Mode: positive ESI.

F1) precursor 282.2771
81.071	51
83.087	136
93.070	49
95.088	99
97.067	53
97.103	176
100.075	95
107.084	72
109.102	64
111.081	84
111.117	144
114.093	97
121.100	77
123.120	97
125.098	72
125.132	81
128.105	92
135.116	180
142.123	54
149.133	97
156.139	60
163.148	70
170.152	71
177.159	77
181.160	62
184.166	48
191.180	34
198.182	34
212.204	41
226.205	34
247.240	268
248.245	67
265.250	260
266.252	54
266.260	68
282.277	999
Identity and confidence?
Ion C18H36NO+, likely [M+H]+ of C18H35NO; structure open. Estimated probability 0.93. Observed at 444 s.
Annotated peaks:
  282.277 = C18H36NO+ (precursor)
  265.250 = C18H33O+ (loss of NH3)
  247.240 = C18H31+ (loss of H2O + NH3)
  181.160 = C12H21O+
  156.139 = C9H18NO+
  149.133 = C11H17+
  142.123 = C8H16NO+
  135.116 = C10H15+
  128.105 = C7H14NO+
  125.132 = C9H17+
  121.100 = C9H13+
  111.117 = C8H15+
  111.081 = C7H11O+
  109.102 = C8H13+
  107.084 = C8H11+
  100.075 = C5H10NO+
  93.070 = C7H9+
  83.087 = C6H11+
  81.071 = C6H9+

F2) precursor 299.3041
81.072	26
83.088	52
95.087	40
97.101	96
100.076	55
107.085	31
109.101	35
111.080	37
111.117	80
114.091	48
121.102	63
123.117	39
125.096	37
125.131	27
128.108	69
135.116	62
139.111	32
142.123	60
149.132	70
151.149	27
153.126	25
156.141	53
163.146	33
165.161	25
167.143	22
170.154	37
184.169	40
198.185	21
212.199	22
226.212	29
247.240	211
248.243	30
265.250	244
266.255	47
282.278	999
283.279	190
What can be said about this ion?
Ion formula C18H39N2O+; adduct and structure open. Estimated probability 0.94. Observed at 449 s.
Annotated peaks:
  282.278 = C18H36NO+ (loss of NH3)
  184.169 = C11H22NO+
  149.132 = C11H17+
  142.123 = C8H16NO+
  135.116 = C10H15+
  128.108 = C7H14NO+
  121.102 = C9H13+
  114.091 = C6H12NO+
  111.117 = C8H15+
  100.076 = C5H10NO+
  97.101 = C7H13+
  95.087 = C7H11+

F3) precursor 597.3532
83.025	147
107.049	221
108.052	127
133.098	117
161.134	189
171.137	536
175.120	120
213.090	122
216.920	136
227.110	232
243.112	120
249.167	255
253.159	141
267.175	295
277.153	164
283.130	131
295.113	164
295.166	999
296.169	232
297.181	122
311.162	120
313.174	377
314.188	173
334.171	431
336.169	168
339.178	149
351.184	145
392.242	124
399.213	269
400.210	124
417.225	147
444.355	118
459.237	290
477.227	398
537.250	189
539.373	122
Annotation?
Not annotated. Observed at 459 s.

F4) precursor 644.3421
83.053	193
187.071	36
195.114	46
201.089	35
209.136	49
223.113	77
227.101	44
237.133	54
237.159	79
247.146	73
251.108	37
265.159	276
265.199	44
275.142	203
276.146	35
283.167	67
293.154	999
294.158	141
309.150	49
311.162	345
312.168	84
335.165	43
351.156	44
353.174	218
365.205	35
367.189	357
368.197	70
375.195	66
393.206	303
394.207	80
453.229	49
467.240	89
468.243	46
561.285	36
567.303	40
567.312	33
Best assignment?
Ion C35H50NO10+, likely [M+NH4]+ of C35H46O10; structure open. Class: Prenol lipids. Estimated probability 0.96. Observed at 481 s.
Annotated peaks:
  467.240 = C28H35O6+
  453.229 = C27H33O6+
  393.206 = C25H29O4+
  375.195 = C25H27O3+
  367.189 = C23H27O4+
  353.174 = C22H25O4+
  351.156 = C22H23O4+
  335.165 = C22H23O3+
  311.162 = C20H23O3+
  309.150 = C20H21O3+
  293.154 = C20H21O2+
  283.167 = C19H23O2+
  275.142 = C20H19O+
  265.199 = C13H29O5+
  265.159 = C19H21O+
  247.146 = C19H19+
  237.133 = C10H21O6+
  223.113 = C16H15O+
  209.136 = C9H21O5+
  195.114 = C15H15+

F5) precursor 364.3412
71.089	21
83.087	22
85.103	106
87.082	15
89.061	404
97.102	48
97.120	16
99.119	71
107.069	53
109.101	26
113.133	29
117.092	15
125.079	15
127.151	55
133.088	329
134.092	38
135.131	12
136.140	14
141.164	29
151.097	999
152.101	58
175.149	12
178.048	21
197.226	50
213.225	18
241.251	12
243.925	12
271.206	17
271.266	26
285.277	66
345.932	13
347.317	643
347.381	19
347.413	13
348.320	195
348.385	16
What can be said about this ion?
Ion C20H46NO4+, likely [M+NH4]+ of C20H42O4; structure open. Estimated probability 0.94. Observed at 485 s.
Structure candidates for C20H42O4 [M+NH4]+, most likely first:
  2-[2-(2-tetradecoxyethoxy)ethoxy]ethanol, CCCCCCCCCCCCCCOCCOCCOCCO: 47%
  not listed: 53%
Annotated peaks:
  347.317 = C20H43O4+ (loss of NH3)
  285.277 = C18H37O2+ (loss of C2H9NO2)
  197.226 = C14H29+
  151.097 = C6H15O4+
  107.069 = C4H11O3+
  97.102 = C7H13+

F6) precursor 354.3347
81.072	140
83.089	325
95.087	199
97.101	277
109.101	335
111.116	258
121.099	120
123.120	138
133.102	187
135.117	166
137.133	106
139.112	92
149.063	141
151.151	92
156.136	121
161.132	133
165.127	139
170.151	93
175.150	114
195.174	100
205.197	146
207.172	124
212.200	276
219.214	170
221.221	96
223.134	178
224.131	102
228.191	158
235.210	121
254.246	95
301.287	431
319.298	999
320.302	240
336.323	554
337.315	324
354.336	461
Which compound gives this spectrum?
Ion formula C22H44NO2+; adduct and structure open. Estimated probability 1.00. Observed at 491 s.
Annotated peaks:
  354.336 = C22H44NO2+ (precursor)
  336.323 = C22H42NO+ (loss of H2O)
  319.298 = C22H39O+ (loss of H2O + NH3)
  301.287 = C22H37+ (loss of 2 H2O + NH3)
  254.246 = C16H32NO+
  212.200 = C13H26NO+
  195.174 = C13H23O+
  175.150 = C13H19+
  165.127 = C11H17O+
  161.132 = C12H17+
  156.136 = C9H18NO+
  139.112 = C9H15O+
  137.133 = C10H17+
  135.117 = C10H15+
  133.102 = C10H13+
  111.116 = C8H15+
  109.101 = C8H13+
  97.101 = C7H13+
  95.087 = C7H11+

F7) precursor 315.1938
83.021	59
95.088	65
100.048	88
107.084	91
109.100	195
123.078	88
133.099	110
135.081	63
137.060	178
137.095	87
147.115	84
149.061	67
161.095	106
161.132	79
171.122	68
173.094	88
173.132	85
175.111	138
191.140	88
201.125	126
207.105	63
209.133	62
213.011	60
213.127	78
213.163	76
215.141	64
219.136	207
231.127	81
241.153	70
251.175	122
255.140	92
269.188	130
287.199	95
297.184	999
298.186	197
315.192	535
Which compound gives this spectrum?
Ion formula C20H27O3+; adduct and structure open. Estimated probability 1.00. Observed at 501 s.
Structure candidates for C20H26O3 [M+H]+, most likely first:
  4-Oxoretinoic acid, CC(C=CC1=C(C)C(=O)CCC1(C)C)=CC=CC(C)=CC(=O)O: 44%
  not listed: 56%
Annotated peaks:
  315.192 = C20H27O3+ (precursor)
  297.184 = C20H25O2+ (loss of H2O)
  287.199 = C19H27O2+ (loss of CO)
  269.188 = C19H25O+ (loss of CH2O2)
  255.140 = C17H19O2+ (loss of C3H8O)
  219.136 = C14H19O2+ (loss of C6H8O)
  215.141 = C15H19O+
  213.163 = C16H21+
  213.127 = C15H17O+
  209.133 = C16H17+
  201.125 = C14H17O+
  191.140 = C13H19O+
  175.111 = C12H15O+
  173.132 = C13H17+
  173.094 = C12H13O+
  161.132 = C12H17+
  161.095 = C11H13O+
  149.061 = C9H9O2+
  147.115 = C11H15+
  137.095 = C9H13O+
  137.060 = C8H9O2+
  135.081 = C9H11O+
  133.099 = C10H13+
  109.100 = C8H13+
  107.084 = C8H11+

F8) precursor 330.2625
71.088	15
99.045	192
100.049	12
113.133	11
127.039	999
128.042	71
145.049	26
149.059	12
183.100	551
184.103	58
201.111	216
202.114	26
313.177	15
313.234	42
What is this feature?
Ion C18H36NO4+, likely [M+NH4]+ of C18H32O4; structure open. Estimated probability 0.94. Observed at 514 s.
Annotated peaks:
  313.234 = C18H33O4+ (loss of NH3)
  201.111 = C10H17O4+
  127.039 = C6H7O3+
  99.045 = C5H7O2+

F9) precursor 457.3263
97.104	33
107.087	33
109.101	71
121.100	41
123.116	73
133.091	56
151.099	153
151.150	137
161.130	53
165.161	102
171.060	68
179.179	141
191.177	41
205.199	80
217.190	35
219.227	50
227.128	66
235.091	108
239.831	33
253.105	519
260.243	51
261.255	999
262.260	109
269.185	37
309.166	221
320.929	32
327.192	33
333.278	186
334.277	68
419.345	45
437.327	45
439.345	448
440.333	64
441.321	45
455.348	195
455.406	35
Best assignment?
Unknown. Observed at 515 s.

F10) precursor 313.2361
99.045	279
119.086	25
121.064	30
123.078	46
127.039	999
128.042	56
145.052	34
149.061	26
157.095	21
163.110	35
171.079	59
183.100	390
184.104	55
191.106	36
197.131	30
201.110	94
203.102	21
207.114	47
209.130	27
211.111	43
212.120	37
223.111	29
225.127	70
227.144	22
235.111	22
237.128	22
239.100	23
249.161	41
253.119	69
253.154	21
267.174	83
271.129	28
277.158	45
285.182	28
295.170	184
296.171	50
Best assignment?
Ion C18H33O4+, likely [M+H]+ of C18H32O4; structure open. Estimated probability 0.95. Observed at 518 s.
Annotated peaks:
  201.110 = C10H17O4+
  183.100 = C10H15O3+
  127.039 = C6H7O3+
  99.045 = C5H7O2+

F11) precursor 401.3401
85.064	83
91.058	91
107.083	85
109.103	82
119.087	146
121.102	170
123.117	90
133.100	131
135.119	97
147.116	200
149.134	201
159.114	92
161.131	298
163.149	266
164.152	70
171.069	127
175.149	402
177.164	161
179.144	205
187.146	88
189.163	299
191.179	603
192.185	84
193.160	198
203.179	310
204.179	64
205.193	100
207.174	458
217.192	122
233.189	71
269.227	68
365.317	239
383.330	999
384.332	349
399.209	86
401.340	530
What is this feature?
Ion C27H45O2+, likely [M+H]+ of C27H44O2; structure open. Estimated probability 0.80. Observed at 535 s.
Structure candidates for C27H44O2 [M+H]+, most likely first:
  CC1(C)C(O)CCC2(C)C1CCC1(C)C2CCC2C1(C)CCC1(C)CCC3OC321: 10%
  CC12CCC(=O)C1C1CCC3C4(C)CCC(O)C(C)(C)C4CCC3(C)C1(C)CC2: 9%
  not listed: 81%
Annotated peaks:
  401.340 = C27H45O2+ (precursor)
  383.330 = C27H43O+ (loss of H2O)
  365.317 = C27H41+ (loss of 2 H2O)
  269.227 = C20H29+
  233.189 = C16H25O+
  207.174 = C14H23O+
  205.193 = C15H25+
  203.179 = C15H23+
  193.160 = C13H21O+
  191.179 = C14H23+
  189.163 = C14H21+
  187.146 = C14H19+
  179.144 = C12H19O+
  177.164 = C13H21+
  175.149 = C13H19+
  163.149 = C12H19+
  161.131 = C12H17+
  149.134 = C11H17+
  147.116 = C11H15+
  133.100 = C10H13+
  123.117 = C9H15+
  121.102 = C9H13+
  119.087 = C9H11+
  85.064 = C5H9O+

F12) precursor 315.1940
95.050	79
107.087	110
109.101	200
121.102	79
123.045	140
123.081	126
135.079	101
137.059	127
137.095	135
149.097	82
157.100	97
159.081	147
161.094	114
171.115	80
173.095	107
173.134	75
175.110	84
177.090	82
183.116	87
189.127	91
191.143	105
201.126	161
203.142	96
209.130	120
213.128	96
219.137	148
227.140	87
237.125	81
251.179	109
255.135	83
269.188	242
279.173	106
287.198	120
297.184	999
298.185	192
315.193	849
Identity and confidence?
Ion formula C20H27O3+; adduct and structure open. Estimated probability 0.98. Observed at 537 s.
Annotated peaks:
  315.193 = C20H27O3+ (precursor)
  297.184 = C20H25O2+ (loss of H2O)
  287.198 = C19H27O2+ (loss of CO)
  279.173 = C20H23O+ (loss of 2 H2O)
  269.188 = C19H25O+ (loss of CH2O2)
  255.135 = C17H19O2+ (loss of C3H8O)
  251.179 = C19H23+ (loss of CH2O2 + H2O)
  237.125 = C17H17O+ (loss of C3H10O2)
  227.140 = C16H19O+ (loss of C4H8O2)
  219.137 = C14H19O2+ (loss of C6H8O)
  213.128 = C15H17O+
  209.130 = C16H17+
  203.142 = C14H19O+
  201.126 = C14H17O+
  191.143 = C13H19O+
  189.127 = C13H17O+
  183.116 = C14H15+
  177.090 = C11H13O2+
  175.110 = C12H15O+
  173.134 = C13H17+
  173.095 = C12H13O+
  171.115 = C13H15+
  161.094 = C11H13O+
  159.081 = C11H11O+
  157.100 = C12H13+
  149.097 = C10H13O+
  137.095 = C9H13O+
  137.059 = C8H9O2+
  135.079 = C9H11O+
  123.081 = C8H11O+
  123.045 = C7H7O2+
  121.102 = C9H13+
  109.101 = C8H13+
  107.087 = C8H11+
  95.050 = C6H7O+

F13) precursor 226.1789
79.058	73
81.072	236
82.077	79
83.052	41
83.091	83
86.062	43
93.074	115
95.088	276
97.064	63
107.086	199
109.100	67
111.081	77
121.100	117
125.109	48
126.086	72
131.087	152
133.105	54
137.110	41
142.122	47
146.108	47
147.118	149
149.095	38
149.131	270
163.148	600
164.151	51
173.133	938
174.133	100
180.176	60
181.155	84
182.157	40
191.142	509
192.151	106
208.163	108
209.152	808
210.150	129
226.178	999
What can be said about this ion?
Ion formula C13H24NO2+; adduct and structure open. Estimated probability 1.00. Observed at 542 s.
Annotated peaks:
  226.178 = C13H24NO2+ (precursor)
  210.150 = C12H20NO2+ (loss of CH4)
  209.152 = C13H21O2+ (loss of NH3)
  191.142 = C13H19O+ (loss of H2O + NH3)
  180.176 = C12H22N+ (loss of CH2O2)
  173.133 = C13H17+ (loss of 2 H2O + NH3)
  163.148 = C12H19+ (loss of CH5NO2)
  149.131 = C11H17+ (loss of C2H7NO2)
  149.095 = C10H13O+ (loss of C3H11NO)
  147.118 = C11H15+ (loss of C2H9NO2)
  142.122 = C8H16NO+ (loss of C5H8O)
  121.100 = C9H13+
  111.081 = C7H11O+
  109.100 = C8H13+
  107.086 = C8H11+
  97.064 = C6H9O+

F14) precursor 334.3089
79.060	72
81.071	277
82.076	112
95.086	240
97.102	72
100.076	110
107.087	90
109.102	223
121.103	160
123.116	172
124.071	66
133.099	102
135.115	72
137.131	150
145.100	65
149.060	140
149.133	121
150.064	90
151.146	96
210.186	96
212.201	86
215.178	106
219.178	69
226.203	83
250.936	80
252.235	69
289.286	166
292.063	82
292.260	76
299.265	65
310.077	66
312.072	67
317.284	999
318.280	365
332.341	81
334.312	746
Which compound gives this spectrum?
Ion formula C22H40NO+; adduct and structure open. Estimated probability 0.91. Observed at 544 s.
Annotated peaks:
  334.312 = C22H40NO+ (precursor)
  318.280 = C21H36NO+ (loss of CH4)
  317.284 = C22H37O+ (loss of NH3)
  292.260 = C19H34NO+ (loss of C3H6)
  289.286 = C21H37+ (loss of CH3NO)
  252.235 = C16H30NO+ (loss of C6H10)
  212.201 = C13H26NO+
  210.186 = C13H24NO+
  149.133 = C11H17+
  145.100 = C11H13+
  137.131 = C10H17+
  135.115 = C10H15+
  123.116 = C9H15+
  121.103 = C9H13+
  109.102 = C8H13+
  100.076 = C5H10NO+
  97.102 = C7H13+
  95.086 = C7H11+
  81.071 = C6H9+

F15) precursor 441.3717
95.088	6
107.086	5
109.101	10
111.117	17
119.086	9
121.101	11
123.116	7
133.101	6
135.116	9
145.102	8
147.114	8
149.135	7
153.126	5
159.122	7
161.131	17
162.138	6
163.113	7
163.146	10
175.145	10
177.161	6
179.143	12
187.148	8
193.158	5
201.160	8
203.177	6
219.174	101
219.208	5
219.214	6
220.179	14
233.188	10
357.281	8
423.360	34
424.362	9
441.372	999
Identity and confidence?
Ion C30H49O2+, likely [M+H]+ of C30H48O2; structure open. Estimated probability 0.93. Observed at 545 s.
Annotated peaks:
  441.372 = C30H49O2+ (precursor)
  423.360 = C30H47O+ (loss of H2O)
  357.281 = C24H37O2+ (loss of C6H12)
  233.188 = C16H25O+
  219.208 = C16H27+
  219.174 = C15H23O+
  203.177 = C15H23+
  193.158 = C13H21O+
  187.148 = C14H19+
  179.143 = C12H19O+
  177.161 = C13H21+
  163.146 = C12H19+
  163.113 = C11H15O+
  161.131 = C12H17+
  153.126 = C10H17O+
  145.102 = C11H13+
  135.116 = C10H15+
  133.101 = C10H13+
  123.116 = C9H15+
  121.101 = C9H13+
  119.086 = C9H11+
  111.117 = C8H15+
  109.101 = C8H13+
  107.086 = C8H11+

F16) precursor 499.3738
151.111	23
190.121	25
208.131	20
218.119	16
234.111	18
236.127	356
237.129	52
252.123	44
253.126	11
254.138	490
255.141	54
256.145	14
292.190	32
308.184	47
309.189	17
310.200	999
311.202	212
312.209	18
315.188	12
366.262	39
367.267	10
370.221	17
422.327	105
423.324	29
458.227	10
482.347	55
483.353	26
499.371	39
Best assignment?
Unassigned. Observed at 546 s.

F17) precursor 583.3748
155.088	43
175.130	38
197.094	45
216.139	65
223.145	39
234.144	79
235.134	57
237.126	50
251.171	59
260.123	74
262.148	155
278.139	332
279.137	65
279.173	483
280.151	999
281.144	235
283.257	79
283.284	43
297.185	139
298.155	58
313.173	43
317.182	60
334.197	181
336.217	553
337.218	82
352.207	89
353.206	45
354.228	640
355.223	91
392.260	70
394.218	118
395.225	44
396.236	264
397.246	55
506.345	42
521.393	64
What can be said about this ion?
Ion formula C34H51N2O6+; adduct and structure open. Another ion of the same compound would help confirm this. Estimated probability 0.95. Observed at 549 s.
Annotated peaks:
  506.345 = C29H48NO6+ (loss of C5H3N)
  397.246 = C24H33N2O3+
  396.236 = C21H34NO6+
  395.225 = C25H31O4+
  394.218 = C21H32NO6+
  392.260 = C26H34NO2+
  354.228 = C19H32NO5+
  353.206 = C18H29N2O5+
  336.217 = C19H30NO4+
  334.197 = C19H28NO4+
  297.185 = C20H25O2+
  280.151 = C15H22NO4+
  279.173 = C20H23O+
  278.139 = C15H20NO4+
  235.134 = C14H19O3+
  216.139 = C14H18NO+

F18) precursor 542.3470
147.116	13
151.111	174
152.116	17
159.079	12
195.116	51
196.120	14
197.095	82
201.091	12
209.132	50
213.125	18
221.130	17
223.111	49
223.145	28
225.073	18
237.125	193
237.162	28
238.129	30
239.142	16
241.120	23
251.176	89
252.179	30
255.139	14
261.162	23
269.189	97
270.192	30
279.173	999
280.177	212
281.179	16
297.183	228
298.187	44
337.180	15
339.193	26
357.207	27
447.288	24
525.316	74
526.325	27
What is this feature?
Ion C32H48NO6+, likely [M+NH4]+ of C32H44O6; structure open. Estimated probability 0.99. Observed at 553 s.
Annotated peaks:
  525.316 = C32H45O6+ (loss of NH3)
  297.183 = C20H25O2+
  279.173 = C20H23O+
  269.189 = C19H25O+
  237.125 = C17H17O+
  223.111 = C16H15O+
  209.132 = C16H17+
  197.095 = C14H13O+
  195.116 = C15H15+
  151.111 = C10H15O+

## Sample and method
Source: Euphorbia segetalis
Acquired on: Maxis II q-TOF
Preparation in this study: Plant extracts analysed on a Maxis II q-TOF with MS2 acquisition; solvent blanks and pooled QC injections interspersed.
Material: stem
Study: Various plant parts
Keywords: Euphorbia, LC-MS
